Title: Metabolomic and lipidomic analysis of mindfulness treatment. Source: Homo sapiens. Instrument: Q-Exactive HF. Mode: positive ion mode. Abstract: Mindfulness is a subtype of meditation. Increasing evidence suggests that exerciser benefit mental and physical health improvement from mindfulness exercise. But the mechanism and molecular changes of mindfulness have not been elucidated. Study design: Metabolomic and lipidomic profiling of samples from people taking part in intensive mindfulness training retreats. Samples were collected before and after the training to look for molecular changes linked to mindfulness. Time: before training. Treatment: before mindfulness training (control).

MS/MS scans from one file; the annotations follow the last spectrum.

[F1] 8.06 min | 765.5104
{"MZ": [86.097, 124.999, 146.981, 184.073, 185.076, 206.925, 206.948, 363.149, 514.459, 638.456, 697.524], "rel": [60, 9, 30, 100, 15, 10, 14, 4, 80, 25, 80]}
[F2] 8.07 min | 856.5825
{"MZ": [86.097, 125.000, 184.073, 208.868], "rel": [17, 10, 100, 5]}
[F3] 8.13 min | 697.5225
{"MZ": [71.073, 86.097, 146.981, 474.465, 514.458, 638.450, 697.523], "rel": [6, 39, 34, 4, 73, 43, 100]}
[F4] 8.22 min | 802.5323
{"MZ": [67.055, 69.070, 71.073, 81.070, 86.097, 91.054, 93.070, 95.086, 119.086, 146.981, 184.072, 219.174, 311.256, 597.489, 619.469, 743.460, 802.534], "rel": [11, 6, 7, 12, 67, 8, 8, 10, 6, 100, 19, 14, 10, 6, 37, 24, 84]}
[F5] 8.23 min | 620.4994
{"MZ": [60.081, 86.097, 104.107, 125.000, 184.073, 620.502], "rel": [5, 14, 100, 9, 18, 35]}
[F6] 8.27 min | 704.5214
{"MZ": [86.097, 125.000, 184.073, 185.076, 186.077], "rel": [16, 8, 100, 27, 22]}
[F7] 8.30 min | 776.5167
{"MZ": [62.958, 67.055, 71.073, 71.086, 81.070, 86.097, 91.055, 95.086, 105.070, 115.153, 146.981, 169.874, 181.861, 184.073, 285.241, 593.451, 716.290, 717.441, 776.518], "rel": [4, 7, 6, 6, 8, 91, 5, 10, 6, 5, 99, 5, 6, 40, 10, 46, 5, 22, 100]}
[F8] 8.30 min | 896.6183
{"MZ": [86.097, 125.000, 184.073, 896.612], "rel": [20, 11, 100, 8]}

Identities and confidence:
F1 (765.5104): Unassigned.
F2 (856.5825): Lipid: PC 42:9 (C50H82NO8P, [M+H]+).
Peak formulas, by exact mass: 86.097 C5H12N+ | 125.000 C2H6O4P+ | 184.073 C5H15NO4P+
F3 (697.5225): Ion formula C37H75N2NaO6P+; adduct and structure open. Class: Sphingolipids.
Peak formulas, by exact mass: 86.097 C5H12N+ | 474.465 C30H61NNaO+ | 514.458 C32H61NNaO2+ | 638.450 C34H66NNaO6P+ | 697.523 C37H75N2NaO6P+ (precursor)
F4 (802.5323): Ion formula C44H78NNaO8P+; adduct and structure open. Class: Glycerophospholipids.
Peak formulas, by exact mass: 67.055 C5H7+ | 69.070 C5H9+ | 81.070 C6H9+ | 86.097 C5H12N+ | 91.054 C7H7+ | 93.070 C7H9+ | 95.086 C7H11+ | 119.086 C9H11+ | 146.981 C2H5NaO4P+ | 184.072 C9H12O4+• | 219.174 C15H23O+ | 311.256 C17H36NaO3+ | 743.460 C41H69NaO8P+ | 802.534 C44H78NNaO8P+ (precursor)
F5 (620.4994): Lipid LPC O-26:1 (C34H70NO6P, [M+H]+); chains and positions are not fixed. Estimated probability 0.98.
Peak formulas, by exact mass: 60.081 C3H10N+ | 86.097 C5H12N+ | 104.107 C5H14NO+ | 125.000 C2H6O4P+ | 184.073 C5H15NO4P+ | 620.502 C34H71NO6P+ (precursor)
F6 (704.5214): Lipid: PC 30:1 (C38H74NO8P, [M+H]+). Only the total of carbons and double bonds is known.
Peak formulas, by exact mass: 86.097 C5H12N+ | 125.000 C2H6O4P+ | 184.073 C5H15NO4P+
F7 (776.5167): C42H76NNaO8P+; most likely C42H76NO8P as [M+Na]+. No structure assigned. Class: Glycerophospholipids. Estimated probability 0.96.
Peak formulas, by exact mass: 67.055 C5H7+ | 71.086 C5H11+ | 81.070 C6H9+ | 86.097 C5H12N+ | 91.055 C7H7+ | 95.086 C7H11+ | 105.070 C8H9+ | 146.981 C2H5NaO4P+ | 776.518 C42H76NNaO8P+ (precursor)
F8 (896.6183): The ion is best explained as C53H87NO8P+.
Peak formulas, by exact mass: 86.097 C5H12N+ | 125.000 C2H6O4P+ | 184.073 C5H15NO4P+ | 896.612 C53H87NO8P+ (precursor)
